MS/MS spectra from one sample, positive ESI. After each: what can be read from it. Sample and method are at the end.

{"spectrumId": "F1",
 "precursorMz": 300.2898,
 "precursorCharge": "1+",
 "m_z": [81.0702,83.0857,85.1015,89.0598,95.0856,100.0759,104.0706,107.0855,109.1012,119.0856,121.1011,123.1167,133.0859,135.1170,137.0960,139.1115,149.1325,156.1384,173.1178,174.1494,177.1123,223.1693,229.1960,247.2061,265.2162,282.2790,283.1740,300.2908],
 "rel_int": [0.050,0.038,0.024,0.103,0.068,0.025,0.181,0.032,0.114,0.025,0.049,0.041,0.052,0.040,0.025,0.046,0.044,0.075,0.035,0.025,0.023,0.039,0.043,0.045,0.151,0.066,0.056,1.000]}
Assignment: Ion formula C18H38NO2+; adduct and structure open. Observed at 9.9 min.
Peak assignments: 300.2908 = C18H38NO2+ (precursor); 282.2790 = C18H36NO+; 174.1494 = C9H20NO2+; 156.1384 = C9H18NO+; 149.1325 = C11H17+; 139.1115 = C9H15O+; 137.0960 = C9H13O+; 135.1170 = C10H15+; 123.1167 = C9H15+; 121.1011 = C9H13+; 119.0856 = C9H11+; 109.1012 = C8H13+; 107.0855 = C8H11+; 95.0856 = C7H11+; 85.1015 = C6H13+; 83.0857 = C6H11+; 81.0702 = C6H9+

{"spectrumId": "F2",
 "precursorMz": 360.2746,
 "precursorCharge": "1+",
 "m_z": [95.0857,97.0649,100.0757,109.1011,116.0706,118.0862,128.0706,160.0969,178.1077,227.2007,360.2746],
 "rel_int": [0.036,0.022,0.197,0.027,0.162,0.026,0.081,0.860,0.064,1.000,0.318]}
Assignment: Ion formula C19H38NO5+; adduct and structure open. Observed at 9.9 min.
Peak assignments: 360.2746 = C19H38NO5+ (precursor); 227.2007 = C14H27O2+; 178.1077 = C7H16NO4+; 160.0969 = C7H14NO3+; 128.0706 = C6H10NO2+; 116.0706 = C5H10NO2+; 100.0757 = C5H10NO+

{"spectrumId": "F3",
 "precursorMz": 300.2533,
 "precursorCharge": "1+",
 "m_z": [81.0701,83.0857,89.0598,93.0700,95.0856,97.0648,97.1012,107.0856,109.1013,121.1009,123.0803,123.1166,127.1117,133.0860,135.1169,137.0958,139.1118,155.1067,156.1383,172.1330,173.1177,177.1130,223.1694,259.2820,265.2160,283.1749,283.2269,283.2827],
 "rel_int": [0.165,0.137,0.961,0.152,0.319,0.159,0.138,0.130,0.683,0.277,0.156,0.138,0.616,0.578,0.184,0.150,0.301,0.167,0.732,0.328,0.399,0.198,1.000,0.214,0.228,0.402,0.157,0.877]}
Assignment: Ion formula C17H34NO3+; adduct and structure open. Observed at 10.1 min.
Peak assignments: 283.2269 = C17H31O3+; 265.2160 = C17H29O2+; 223.1694 = C14H23O2+; 173.1177 = C9H17O3+; 172.1330 = C9H18NO2+; 156.1383 = C9H18NO+; 155.1067 = C9H15O2+; 139.1118 = C9H15O+; 137.0958 = C9H13O+; 135.1169 = C10H15+; 127.1117 = C8H15O+; 123.1166 = C9H15+; 121.1009 = C9H13+; 109.1013 = C8H13+; 107.0856 = C8H11+; 97.1012 = C7H13+; 97.0648 = C6H9O+; 95.0856 = C7H11+; 93.0700 = C7H9+; 83.0857 = C6H11+; 81.0701 = C6H9+

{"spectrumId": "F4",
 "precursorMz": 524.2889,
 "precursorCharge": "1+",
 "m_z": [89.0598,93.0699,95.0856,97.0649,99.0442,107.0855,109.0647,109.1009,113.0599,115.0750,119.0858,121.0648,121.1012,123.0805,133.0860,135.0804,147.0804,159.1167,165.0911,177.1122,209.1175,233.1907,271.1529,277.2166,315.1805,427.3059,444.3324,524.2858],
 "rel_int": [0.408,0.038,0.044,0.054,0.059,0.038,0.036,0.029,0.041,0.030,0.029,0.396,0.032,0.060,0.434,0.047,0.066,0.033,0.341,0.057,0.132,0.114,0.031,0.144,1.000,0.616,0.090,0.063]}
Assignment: Likely formula C24H42O9S ([M+NH4]+, ion C24H46NO9S+). Class: Benzene and substituted derivatives. Observed at 10.2 min.
Chance of each structure for C24H42O9S [M+NH4]+: 0.21 CC(C)(C)CC(C)(C)c1ccc(OCCOCCOCCOCCOCCOS(=O)(=O)O)cc1 (in silico); 0.79 not listed
Peak assignments: 524.2858 = C24H46NO9S+ (precursor); 444.3324 = C24H46NO6+; 427.3059 = C24H43O6+; 315.1805 = C16H27O6+; 277.2166 = C18H29O2+; 233.1907 = C16H25O+; 209.1175 = C12H17O3+; 177.1122 = C8H17O4+; 165.0911 = C10H13O2+; 147.0804 = C10H11O+; 135.0804 = C9H11O+; 133.0860 = C6H13O3+; 121.0648 = C8H9O+; 113.0599 = C6H9O2+; 99.0442 = C5H7O2+; 97.0649 = C6H9O+; 95.0856 = C7H11+; 89.0598 = C4H9O2+

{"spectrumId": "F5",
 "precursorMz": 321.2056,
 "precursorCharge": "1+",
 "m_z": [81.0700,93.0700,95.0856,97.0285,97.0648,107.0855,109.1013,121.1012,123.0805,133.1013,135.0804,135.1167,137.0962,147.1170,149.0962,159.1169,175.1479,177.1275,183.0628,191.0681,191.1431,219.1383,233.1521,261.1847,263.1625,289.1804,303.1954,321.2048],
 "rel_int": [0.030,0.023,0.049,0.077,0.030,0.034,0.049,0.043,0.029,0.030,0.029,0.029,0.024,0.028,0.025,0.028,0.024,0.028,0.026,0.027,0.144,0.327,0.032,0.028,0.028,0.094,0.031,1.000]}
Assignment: Likely formula C19H28O4 ([M+H]+, ion C19H29O4+). Observed at 10.2 min.
Peak assignments: 321.2048 = C19H29O4+ (precursor); 303.1954 = C19H27O3+; 289.1804 = C18H25O3+; 261.1847 = C17H25O2+; 219.1383 = C14H19O2+; 191.1431 = C13H19O+; 177.1275 = C12H17O+; 175.1479 = C13H19+; 159.1169 = C12H15+; 149.0962 = C10H13O+; 147.1170 = C11H15+; 137.0962 = C9H13O+; 135.1167 = C10H15+; 135.0804 = C9H11O+; 133.1013 = C10H13+; 121.1012 = C9H13+; 109.1013 = C8H13+; 107.0855 = C8H11+; 97.0648 = C6H9O+; 97.0285 = C5H5O2+; 95.0856 = C7H11+; 93.0700 = C7H9+; 81.0700 = C6H9+

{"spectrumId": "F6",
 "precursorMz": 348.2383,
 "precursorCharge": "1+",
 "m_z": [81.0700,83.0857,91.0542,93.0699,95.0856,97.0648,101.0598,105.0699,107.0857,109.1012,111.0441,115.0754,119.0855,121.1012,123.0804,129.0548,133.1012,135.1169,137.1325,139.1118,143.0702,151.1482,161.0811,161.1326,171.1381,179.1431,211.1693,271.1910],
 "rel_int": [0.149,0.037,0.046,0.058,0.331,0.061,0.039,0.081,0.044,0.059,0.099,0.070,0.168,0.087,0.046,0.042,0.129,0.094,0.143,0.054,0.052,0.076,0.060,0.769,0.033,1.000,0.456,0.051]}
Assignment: Ion formula C17H34NO6+; adduct and structure open. Class: Fatty Acyls. Observed at 10.2 min.
Peak assignments: 271.1910 = C15H27O4+; 211.1693 = C13H23O2+; 179.1431 = C12H19O+; 161.1326 = C12H17+; 161.0811 = C7H13O4+; 151.1482 = C11H19+; 143.0702 = C7H11O3+; 139.1118 = C9H15O+; 137.1325 = C10H17+; 135.1169 = C10H15+; 133.1012 = C10H13+; 129.0548 = C6H9O3+; 121.1012 = C9H13+; 119.0855 = C9H11+; 115.0754 = C6H11O2+; 111.0441 = C6H7O2+; 109.1012 = C8H13+; 107.0857 = C8H11+; 105.0699 = C8H9+; 97.0648 = C6H9O+; 95.0856 = C7H11+; 93.0699 = C7H9+; 91.0542 = C7H7+; 81.0700 = C6H9+

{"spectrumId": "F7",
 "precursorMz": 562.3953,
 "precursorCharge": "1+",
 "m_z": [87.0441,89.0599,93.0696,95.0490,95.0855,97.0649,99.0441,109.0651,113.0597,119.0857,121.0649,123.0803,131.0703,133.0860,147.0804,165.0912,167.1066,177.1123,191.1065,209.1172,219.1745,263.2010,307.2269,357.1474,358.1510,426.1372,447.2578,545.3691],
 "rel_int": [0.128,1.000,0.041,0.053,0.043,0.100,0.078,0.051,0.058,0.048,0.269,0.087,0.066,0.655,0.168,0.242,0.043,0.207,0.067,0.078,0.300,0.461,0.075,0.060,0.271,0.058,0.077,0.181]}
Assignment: Likely formula C29H52O9 ([M+NH4]+, ion C29H56NO9+). Class: Benzene and substituted derivatives. Observed at 10.2 min.
Peak assignments: 545.3691 = C29H53O9+; 307.2269 = C19H31O3+; 263.2010 = C17H27O2+; 219.1745 = C15H23O+; 209.1172 = C12H17O3+; 191.1065 = C12H15O2+; 177.1123 = C8H17O4+; 167.1066 = C10H15O2+; 165.0912 = C10H13O2+; 147.0804 = C10H11O+; 133.0860 = C6H13O3+; 131.0703 = C6H11O3+; 121.0649 = C8H9O+; 119.0857 = C9H11+; 113.0597 = C6H9O2+; 109.0651 = C7H9O+; 99.0441 = C5H7O2+; 97.0649 = C6H9O+; 95.0855 = C7H11+; 95.0490 = C6H7O+; 93.0696 = C7H9+; 89.0599 = C4H9O2+; 87.0441 = C4H7O2+

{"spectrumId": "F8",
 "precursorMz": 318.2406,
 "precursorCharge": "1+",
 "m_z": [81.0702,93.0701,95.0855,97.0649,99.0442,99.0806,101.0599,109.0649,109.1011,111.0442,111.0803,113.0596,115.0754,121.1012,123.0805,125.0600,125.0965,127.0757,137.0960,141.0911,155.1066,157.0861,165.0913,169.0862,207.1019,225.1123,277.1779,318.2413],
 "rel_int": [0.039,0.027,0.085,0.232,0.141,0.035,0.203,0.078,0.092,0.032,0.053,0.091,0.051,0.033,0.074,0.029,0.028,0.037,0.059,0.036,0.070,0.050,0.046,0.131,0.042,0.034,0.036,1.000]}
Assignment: Ion formula C18H33NNaO2+; adduct and structure open. This ion alone may not settle the call. Observed at 10.3 min.
Peak assignments: 318.2413 = C18H33NNaO2+ (precursor); 165.0913 = C10H13O2+; 155.1066 = C9H15O2+; 141.0911 = C8H13O2+; 137.0960 = C9H13O+; 127.0757 = C7H11O2+; 125.0965 = C8H13O+; 125.0600 = C7H9O2+; 121.1012 = C9H13+; 115.0754 = C6H11O2+; 113.0596 = C6H9O2+; 111.0803 = C7H11O+; 111.0442 = C6H7O2+; 109.1011 = C8H13+; 109.0649 = C7H9O+; 101.0599 = C5H9O2+; 99.0806 = C6H11O+; 99.0442 = C5H7O2+; 97.0649 = C6H9O+; 95.0855 = C7H11+; 93.0701 = C7H9+; 81.0702 = C6H9+

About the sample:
Source given for the study: environmental samples
Acquired on: Q Exactive
Extract: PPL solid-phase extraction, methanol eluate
Setting: dark incubation experiment
Material: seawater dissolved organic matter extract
Time: initial
Dataset: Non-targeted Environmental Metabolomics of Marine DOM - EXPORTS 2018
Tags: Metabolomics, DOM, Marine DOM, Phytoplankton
